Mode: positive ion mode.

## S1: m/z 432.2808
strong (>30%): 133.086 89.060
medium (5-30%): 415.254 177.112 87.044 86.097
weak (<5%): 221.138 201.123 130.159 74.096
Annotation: Composition C18H42NO10+; not identified further. Class: Organooxygen compounds. tR 202 s.
Peak formulas, by exact mass: 87.044 = C4H7O2+ | 89.060 = C4H9O2+ | 133.086 = C6H13O3+ | 177.112 = C8H17O4+ | 415.254 = C18H39O10+

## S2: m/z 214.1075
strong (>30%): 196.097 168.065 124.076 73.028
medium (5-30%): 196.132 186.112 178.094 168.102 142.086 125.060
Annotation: Ion C10H16NO4+, likely [M+H]+ of C10H15NO4; structure open. tR 205 s.
Peak formulas, by exact mass: 73.028 = C3H5O2+ | 124.076 = C7H10NO+ | 125.060 = C7H9O2+ | 142.086 = C7H12NO2+ | 168.065 = C8H10NO3+ | 168.102 = C9H14NO2+ | 186.112 = C9H16NO3+ | 196.097 = C10H14NO3+

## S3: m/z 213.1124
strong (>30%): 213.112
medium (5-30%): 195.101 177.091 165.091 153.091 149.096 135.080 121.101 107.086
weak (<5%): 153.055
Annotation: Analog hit: 7,8-dihydroxy-3,5,7-trimethyl-8,8a-dihydro-1H-isochromen-6(7H)-one | CC1=CC2=C(C)C(=O)C(C)(O)C(O)C2CO1 | [M+H]+ | delta -12.0000 | -C. So [M+H]+ of C11H16O4. Treat the relationship as a lead only. tR 206 s.
Peak formulas, by exact mass: 107.086 = C8H11+ | 121.101 = C9H13+ | 135.080 = C9H11O+ | 149.096 = C10H13O+ | 153.091 = C9H13O2+ | 165.091 = C10H13O2+ | 177.091 = C11H13O2+ | 195.101 = C11H15O3+ | 213.112 = precursor

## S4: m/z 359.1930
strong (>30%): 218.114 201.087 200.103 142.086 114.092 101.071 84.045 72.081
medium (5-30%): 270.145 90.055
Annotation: Ion C15H27N4O6+, likely [M+H]+ of C15H26N4O6; structure open. tR 170 s.
Peak formulas, by exact mass: 72.081 = C4H10N+ | 84.045 = C4H6NO+ | 90.055 = C3H8NO2+ | 101.071 = C4H9N2O+ | 114.092 = C6H12NO+ | 142.086 = C7H12NO2+ | 200.103 = C8H14N3O3+ | 201.087 = C8H13N2O4+ | 218.114 = C8H16N3O4+ | 270.145 = C12H20N3O4+
Possible structures for C15H26N4O6 [M+H]+ (probability): CC(=O)NC(C(=O)NC(CCC(N)=O)C(=O)NC(C)C(=O)O)C(C)C (in silico), p=13% | other, p=87%

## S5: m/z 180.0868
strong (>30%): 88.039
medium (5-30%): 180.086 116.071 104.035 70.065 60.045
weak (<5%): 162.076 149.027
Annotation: Ion C6H14NO5+, likely [M+H]+ of C6H13NO5; structure open. Class: Carboxylic acids and derivatives. tR 52 s.
Peak formulas, by exact mass: 60.045 = C2H6NO+ | 70.065 = C4H8N+ | 88.039 = C3H6NO2+ | 104.035 = C3H6NO3+ | 116.071 = C5H10NO2+ | 180.086 = precursor
Possible structures for C6H13NO5 [M+H]+ (probability): 2-amino-3-(2,3-dihydroxypropoxy)propanoic acid, NC(COCC(O)CO)C(=O)O, p=12% | 2-(2,3,4-trihydroxybutylamino)acetic acid, O=C(O)CNCC(O)C(O)CO, p=8% | other, p=80%

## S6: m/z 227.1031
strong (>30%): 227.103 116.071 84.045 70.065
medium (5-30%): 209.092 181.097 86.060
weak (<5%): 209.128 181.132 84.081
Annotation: Putatively PyroGlu-Pro (C10H14N2O4, [M+H]+): O=C1CCC(C(=O)N2CCCC2C(=O)O)N1. tR 78 s.
Peak formulas, by exact mass: 70.065 = C4H8N+ pyrrolinium (proline/pyrrolidine immonium) | 84.045 = C4H6NO+ | 84.081 = C5H10N+ | 116.071 = C5H10NO2+ | 181.097 = C9H13N2O2+ | 209.092 = C10H13N2O3+ | 227.103 = precursor

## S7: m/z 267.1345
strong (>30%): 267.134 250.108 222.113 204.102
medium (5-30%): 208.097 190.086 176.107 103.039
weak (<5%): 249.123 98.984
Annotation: Composition C13H19N2O4+; not identified further. tR 166 s.
Peak formulas, by exact mass: 103.039 = C4H7O3+ | 176.107 = C11H14NO+ | 190.086 = C11H12NO2+ | 204.102 = C12H14NO2+ | 208.097 = C11H14NO3+ | 222.113 = C12H16NO3+ | 250.108 = C13H16NO4+ | 267.134 = precursor

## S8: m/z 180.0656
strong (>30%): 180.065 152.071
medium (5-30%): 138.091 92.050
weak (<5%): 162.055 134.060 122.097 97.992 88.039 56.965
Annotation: Ion C9H10NO3+, likely [M+H]+ of C9H9NO3; structure open. tR 147 s.
Peak formulas, by exact mass: 92.050 = C6H6N+ | 152.071 = C8H10NO2+ | 180.065 = precursor

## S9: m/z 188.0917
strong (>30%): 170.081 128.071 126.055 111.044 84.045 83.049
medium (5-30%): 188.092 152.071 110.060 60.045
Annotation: Composition C8H14NO4+; not identified further. tR 60 s.
Peak formulas, by exact mass: 60.045 = C2H6NO+ | 83.049 = C5H7O+ | 84.045 = C4H6NO+ | 110.060 = C6H8NO+ | 111.044 = C6H7O2+ | 126.055 = C6H8NO2+ | 128.071 = C6H10NO2+ | 152.071 = C8H10NO2+ | 170.081 = C8H12NO3+ | 188.092 = precursor

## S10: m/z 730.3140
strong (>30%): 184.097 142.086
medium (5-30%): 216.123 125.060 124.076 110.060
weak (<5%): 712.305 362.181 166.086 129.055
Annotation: Composition C30H52NO19+; not identified further. Class: Organooxygen compounds. tR 162 s.
Peak formulas, by exact mass: 110.060 = C6H8NO+ | 124.076 = C7H10NO+ | 125.060 = C7H9O2+ | 142.086 = C7H12NO2+ | 184.097 = C9H14NO3+ | 216.123 = C10H18NO4+

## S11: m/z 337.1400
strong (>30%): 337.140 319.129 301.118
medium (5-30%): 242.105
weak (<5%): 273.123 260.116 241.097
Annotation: Ion C16H21N2O6+, likely [M+H]+ of C16H20N2O6; structure open. tR 156 s.
Peak formulas, by exact mass: 241.097 = C14H13N2O2+ | 273.123 = C15H17N2O3+ | 301.118 = C16H17N2O4+ | 319.129 = C16H19N2O5+ | 337.140 = precursor

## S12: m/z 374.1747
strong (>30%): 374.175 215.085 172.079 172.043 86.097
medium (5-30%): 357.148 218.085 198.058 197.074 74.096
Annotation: Composition C16H28N3O5S+; not identified further. Class: Carboxylic acids and derivatives. tR 196 s.
Peak formulas, by exact mass: 74.096 = C4H12N+ | 86.097 = C5H12N+ | 172.043 = C7H10NO2S+ | 172.079 = C8H14NOS+ | 197.074 = C9H13N2OS+ | 198.058 = C9H12NO2S+ | 215.085 = C9H15N2O2S+ | 218.085 = C9H16NO3S+ | 357.148 = C16H25N2O5S+ | 374.175 = precursor

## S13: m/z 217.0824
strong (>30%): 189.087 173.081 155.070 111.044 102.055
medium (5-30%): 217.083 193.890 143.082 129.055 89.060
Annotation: Ion C8H13N2O5+, likely [M+H]+ of C8H12N2O5; structure open. Class: Carboxylic acids and derivatives. tR 57 s.
Peak formulas, by exact mass: 89.060 = C4H9O2+ | 102.055 = C4H8NO2+ | 111.044 = C6H7O2+ | 129.055 = C6H9O3+ | 143.082 = C6H11N2O2+ | 189.087 = C7H13N2O4+ | 217.083 = precursor

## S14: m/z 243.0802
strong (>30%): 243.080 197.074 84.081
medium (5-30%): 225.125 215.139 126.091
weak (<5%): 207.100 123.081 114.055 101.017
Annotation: Composition C10H15N2O3S+; not identified further. tR 156 s.
Peak formulas, by exact mass: 84.081 = C5H10N+ | 101.017 = C3H5N2S+ | 126.091 = C7H12NO+ | 197.074 = C9H13N2OS+ | 243.080 = precursor

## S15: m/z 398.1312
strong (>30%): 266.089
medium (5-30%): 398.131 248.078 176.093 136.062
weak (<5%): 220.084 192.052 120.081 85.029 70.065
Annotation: Ion C15H20N5O8+, likely [M+H]+ of C15H19N5O8; structure open. Class: Purine nucleosides. tR 154 s.
Peak formulas, by exact mass: 85.029 = C4H5O2+ | 120.081 = C8H10N+ | 136.062 = C5H6N5+ | 220.084 = C9H10N5O2+ | 266.089 = C10H12N5O4+ | 398.131 = precursor
Possible structures for C15H19N5O8 [M+H]+ (probability): CC(C(=O)O)C(Nc1ncnc2c1ncn2C1OC(CO)C(O)C1O)C(=O)O, p=50% | other, p=50%

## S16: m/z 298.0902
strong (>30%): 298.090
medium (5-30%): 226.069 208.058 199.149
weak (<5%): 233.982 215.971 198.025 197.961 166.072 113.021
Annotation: Composition C11H17NNaO7+; not identified further. tR 75 s.
Peak formulas, by exact mass: 113.021 = C3H6NaO3+ | 208.058 = C8H11NNaO4+ | 226.069 = C8H13NNaO5+ | 298.090 = precursor

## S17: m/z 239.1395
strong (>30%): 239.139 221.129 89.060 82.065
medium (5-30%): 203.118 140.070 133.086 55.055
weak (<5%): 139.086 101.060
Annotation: Composition C12H19N2O3+; not identified further. tR 146 s.
Peak formulas, by exact mass: 55.055 = C4H7+ | 82.065 = C5H8N+ | 101.060 = C5H9O2+ | 139.086 = C7H11N2O+ | 140.070 = C7H10NO2+ | 203.118 = C12H15N2O+ | 221.129 = C12H17N2O2+ | 239.139 = precursor

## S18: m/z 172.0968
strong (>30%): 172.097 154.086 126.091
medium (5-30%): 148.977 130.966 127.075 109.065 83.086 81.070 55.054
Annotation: Ion C8H14NO3+, likely [M+H]+ of C8H13NO3; structure open. tR 150 s.
Peak formulas, by exact mass: 55.054 = C4H7+ | 81.070 = C6H9+ | 83.086 = C6H11+ | 109.065 = C7H9O+ | 126.091 = C7H12NO+ | 127.075 = C7H11O2+ | 154.086 = C8H12NO2+ | 172.097 = precursor

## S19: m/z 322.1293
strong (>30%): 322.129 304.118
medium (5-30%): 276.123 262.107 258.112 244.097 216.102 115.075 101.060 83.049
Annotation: Ion C16H20NO6+, likely [M+H]+ of C16H19NO6; structure open. tR 182 s.
Peak formulas, by exact mass: 83.049 = C5H7O+ | 101.060 = C5H9O2+ | 115.075 = C6H11O2+ | 216.102 = C13H14NO2+ | 244.097 = C14H14NO3+ | 258.112 = C15H16NO3+ | 262.107 = C14H16NO4+ | 276.123 = C15H18NO4+ | 304.118 = C16H18NO5+ | 322.129 = precursor

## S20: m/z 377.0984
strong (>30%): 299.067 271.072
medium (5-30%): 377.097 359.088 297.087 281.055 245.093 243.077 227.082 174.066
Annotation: Level 4: C17H16N2O8 | [M+H]+. tR 172 s.
Peak formulas, by exact mass: 227.082 = C13H11N2O2+ | 243.077 = C13H11N2O3+ | 245.093 = C13H13N2O3+ | 271.072 = C14H11N2O4+ | 281.055 = C15H9N2O4+ | 297.087 = C16H13N2O4+ | 299.067 = C15H11N2O5+ | 359.088 = C17H15N2O7+ | 377.097 = precursor

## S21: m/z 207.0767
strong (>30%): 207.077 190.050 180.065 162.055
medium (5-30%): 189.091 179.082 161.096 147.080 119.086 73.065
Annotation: Composition C10H11N2O3+; not identified further. tR 179 s.
Peak formulas, by exact mass: 119.086 = C9H11+ | 162.055 = C9H8NO2+ | 179.082 = C9H11N2O2+ | 180.065 = C9H10NO3+ | 190.050 = C10H8NO3+ | 207.077 = precursor

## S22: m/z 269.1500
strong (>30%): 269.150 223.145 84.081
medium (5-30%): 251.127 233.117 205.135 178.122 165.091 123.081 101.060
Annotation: Ion C13H21N2O4+, likely [M+H]+ of C13H20N2O4; structure open. Class: Carboxylic acids and derivatives. tR 210 s.
Peak formulas, by exact mass: 84.081 = C5H10N+ | 101.060 = C5H9O2+ | 123.081 = C8H11O+ | 165.091 = C10H13O2+ | 178.122 = C11H16NO+ | 223.145 = C12H19N2O2+ | 269.150 = precursor
Possible structures for C13H20N2O4 [M+H]+ (probability): C#CC1CCOC1C(=O)NCCCCC(N)C(=O)O, p=10% | other, p=90%

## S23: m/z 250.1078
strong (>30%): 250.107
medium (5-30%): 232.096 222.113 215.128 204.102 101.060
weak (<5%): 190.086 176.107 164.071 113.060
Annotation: Composition C13H16NO4+; not identified further. tR 203 s.
Peak formulas, by exact mass: 101.060 = C5H9O2+ | 113.060 = C6H9O2+ | 164.071 = C9H10NO2+ | 176.107 = C11H14NO+ | 190.086 = C11H12NO2+ | 204.102 = C12H14NO2+ | 222.113 = C12H16NO3+ | 232.096 = C13H14NO3+ | 250.107 = precursor

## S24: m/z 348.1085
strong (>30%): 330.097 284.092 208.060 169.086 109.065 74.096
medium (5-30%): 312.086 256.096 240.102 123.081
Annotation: Ion C17H18NO7+, likely [M+H]+ of C17H17NO7; structure open. tR 208 s.
Peak formulas, by exact mass: 109.065 = C7H9O+ | 123.081 = C8H11O+ | 169.086 = C9H13O3+ | 208.060 = C10H10NO4+ | 240.102 = C15H14NO2+ | 256.096 = C15H14NO3+ | 284.092 = C16H14NO4+ | 312.086 = C17H14NO5+ | 330.097 = C17H16NO6+

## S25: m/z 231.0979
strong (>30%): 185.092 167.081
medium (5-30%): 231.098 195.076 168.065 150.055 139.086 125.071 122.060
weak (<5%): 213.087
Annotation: Ion C9H15N2O5+, likely [M+H]+ of C9H14N2O5; structure open. tR 59 s.
Peak formulas, by exact mass: 122.060 = C7H8NO+ | 125.071 = C6H9N2O+ | 139.086 = C7H11N2O+ | 150.055 = C8H8NO2+ | 167.081 = C8H11N2O2+ | 168.065 = C8H10NO3+ | 185.092 = C8H13N2O3+ | 195.076 = C9H11N2O3+ | 213.087 = C9H13N2O4+ | 231.098 = precursor

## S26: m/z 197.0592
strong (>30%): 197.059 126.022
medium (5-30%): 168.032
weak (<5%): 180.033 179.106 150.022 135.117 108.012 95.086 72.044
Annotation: Ion C5H13N2O4S+, likely [M+H]+ of C5H12N2O4S; structure open. Class: Carboxylic acids and derivatives. tR 53 s.
Peak formulas, by exact mass: 126.022 = C2H8NO3S+ | 168.032 = C4H10NO4S+ | 180.033 = C5H10NO4S+ | 197.059 = precursor
Possible structures for C5H12N2O4S [M+H]+ (probability): 2-(3-aminopropanoylamino)ethanesulfonic acid, NCCC(=O)NCCS(=O)(=O)O (in silico), p=20% | 2-aminoethylsulfonyl 3-aminopropanoate, NCCC(=O)OS(=O)(=O)CCN, p=3% | other, p=77%

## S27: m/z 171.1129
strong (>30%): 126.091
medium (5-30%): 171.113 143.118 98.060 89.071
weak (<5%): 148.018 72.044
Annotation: Composition C8H15N2O2+; not identified further. tR 131 s.
Peak formulas, by exact mass: 72.044 = C3H6NO+ | 89.071 = C3H9N2O+ | 98.060 = C5H8NO+ | 126.091 = C7H12NO+ | 143.118 = C7H15N2O+ | 171.113 = precursor
Possible structures for C8H14N2O2 [M+H]+ (probability): Levetiracetam, CCC(C(N)=O)N1CCCC1=O, p=10% | N-(3-formamidopropyl)but-2-enamide, CC=CC(=O)NCCCNC=O, p=3% | other, p=87%

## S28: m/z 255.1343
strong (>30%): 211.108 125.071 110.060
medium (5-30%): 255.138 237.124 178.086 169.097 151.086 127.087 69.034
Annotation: Composition C12H19N2O4+; not identified further. tR 172 s.
Peak formulas, by exact mass: 69.034 = C4H5O+ | 110.060 = C6H8NO+ | 125.071 = C6H9N2O+ | 127.087 = C6H11N2O+ | 151.086 = C8H11N2O+ | 169.097 = C8H13N2O2+ | 178.086 = C10H12NO2+ | 211.108 = C10H15N2O3+ | 237.124 = C12H17N2O3+

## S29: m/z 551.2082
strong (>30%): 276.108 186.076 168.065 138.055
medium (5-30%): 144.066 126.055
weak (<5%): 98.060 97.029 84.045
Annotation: Composition C22H35N2O14+; not identified further. tR 74 s.
Peak formulas, by exact mass: 98.060 = C5H8NO+ | 126.055 = C6H8NO2+ | 138.055 = C7H8NO2+ | 144.066 = C6H10NO3+ | 168.065 = C8H10NO3+ | 186.076 = C8H12NO4+ | 276.108 = C11H18NO7+

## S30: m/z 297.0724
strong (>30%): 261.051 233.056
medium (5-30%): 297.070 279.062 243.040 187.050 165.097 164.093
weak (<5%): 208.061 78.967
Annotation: Ion C12H13N2O7+, likely [M+H]+ of C12H12N2O7; structure open. tR 150 s.
Peak formulas, by exact mass: 187.050 = C10H7N2O2+ | 233.056 = C11H9N2O4+ | 243.040 = C12H7N2O4+ | 261.051 = C12H9N2O5+ | 279.062 = C12H11N2O6+ | 297.070 = precursor

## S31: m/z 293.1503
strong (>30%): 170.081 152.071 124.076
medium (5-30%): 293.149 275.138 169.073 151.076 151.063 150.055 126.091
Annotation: Composition C15H21N2O4+; not identified further. tR 206 s.
Peak formulas, by exact mass: 124.076 = C7H10NO+ | 126.091 = C7H12NO+ | 150.055 = C8H8NO2+ | 151.076 = C9H11O2+ | 152.071 = C8H10NO2+ | 170.081 = C8H12NO3+ | 275.138 = C15H19N2O3+ | 293.149 = precursor

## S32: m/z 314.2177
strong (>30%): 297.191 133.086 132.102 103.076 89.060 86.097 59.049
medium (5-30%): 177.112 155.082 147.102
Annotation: Composition C13H32NO7+; not identified further. Class: Organooxygen compounds. tR 197 s.
Peak formulas, by exact mass: 59.049 = C3H7O+ | 89.060 = C4H9O2+ | 103.076 = C5H11O2+ | 133.086 = C6H13O3+ | 147.102 = C7H15O3+ | 297.191 = C13H29O7+

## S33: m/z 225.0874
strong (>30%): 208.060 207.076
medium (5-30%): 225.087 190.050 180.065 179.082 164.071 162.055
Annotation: Composition C10H13N2O4+; not identified further. tR 179 s.
Peak formulas, by exact mass: 162.055 = C9H8NO2+ | 164.071 = C9H10NO2+ | 179.082 = C9H11N2O2+ | 180.065 = C9H10NO3+ | 190.050 = C10H8NO3+ | 207.076 = C10H11N2O3+ | 208.060 = C10H10NO4+ | 225.087 = precursor

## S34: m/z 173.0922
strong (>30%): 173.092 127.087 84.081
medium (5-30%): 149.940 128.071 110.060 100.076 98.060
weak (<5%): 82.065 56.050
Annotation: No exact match. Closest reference: N2-Formyl Lysine, NCCCCC(N=CO)C(=O)O ([M+H]+ 175.1077), shifted by -2.0157 (-H2). Ion C7H13N2O3+, neutral C7H12N2O3. The scaffold is a hypothesis. tR 148 s.
Peak formulas, by exact mass: 82.065 = C5H8N+ | 84.081 = C5H10N+ | 100.076 = C5H10NO+ | 110.060 = C6H8NO+ | 127.087 = C6H11N2O+ | 128.071 = C6H10NO2+ | 173.092 = precursor

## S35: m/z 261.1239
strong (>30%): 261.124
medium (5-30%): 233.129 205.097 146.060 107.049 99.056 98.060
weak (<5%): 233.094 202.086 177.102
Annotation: Composition C14H17N2O3+; not identified further. Class: Carboxylic acids and derivatives. tR 147 s.
Peak formulas, by exact mass: 98.060 = C5H8NO+ | 99.056 = C4H7N2O+ | 107.049 = C7H7O+ | 146.060 = C9H8NO+ | 177.102 = C10H13N2O+ | 202.086 = C12H12NO2+ | 205.097 = C11H13N2O2+ | 233.129 = C13H17N2O2+ | 261.124 = precursor

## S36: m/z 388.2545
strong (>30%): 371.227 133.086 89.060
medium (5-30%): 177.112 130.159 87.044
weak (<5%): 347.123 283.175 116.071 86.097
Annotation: Composition C16H38NO9+; not identified further. Class: Organooxygen compounds. tR 195 s.
Peak formulas, by exact mass: 87.044 = C4H7O2+ | 89.060 = C4H9O2+ | 133.086 = C6H13O3+ | 177.112 = C8H17O4+ | 371.227 = C16H35O9+

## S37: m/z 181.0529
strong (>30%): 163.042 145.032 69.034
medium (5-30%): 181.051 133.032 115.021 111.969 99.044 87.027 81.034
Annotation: Ion C6H13O4S+, likely [M+H]+ of C6H12O4S; structure open. tR 63 s.
Peak formulas, by exact mass: 69.034 = C4H5O+ | 81.034 = C5H5O+ | 87.027 = C4H7S+ | 99.044 = C5H7O2+ | 115.021 = C5H7OS+ | 133.032 = C5H9O2S+ | 145.032 = C6H9O2S+ | 163.042 = C6H11O3S+

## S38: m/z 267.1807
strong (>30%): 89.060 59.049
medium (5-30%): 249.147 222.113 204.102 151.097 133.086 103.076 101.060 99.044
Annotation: Ion C12H27O6+, likely [M+H]+ of C12H26O6; structure open. Class: Organooxygen compounds. tR 195 s.
Peak formulas, by exact mass: 59.049 = C3H7O+ | 89.060 = C4H9O2+ | 99.044 = C5H7O2+ | 101.060 = C5H9O2+ | 103.076 = C5H11O2+ | 133.086 = C6H13O3+ | 151.097 = C6H15O4+

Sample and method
Study organism: Cyanobacteria
Mass spectrometer: Q Exactive
Study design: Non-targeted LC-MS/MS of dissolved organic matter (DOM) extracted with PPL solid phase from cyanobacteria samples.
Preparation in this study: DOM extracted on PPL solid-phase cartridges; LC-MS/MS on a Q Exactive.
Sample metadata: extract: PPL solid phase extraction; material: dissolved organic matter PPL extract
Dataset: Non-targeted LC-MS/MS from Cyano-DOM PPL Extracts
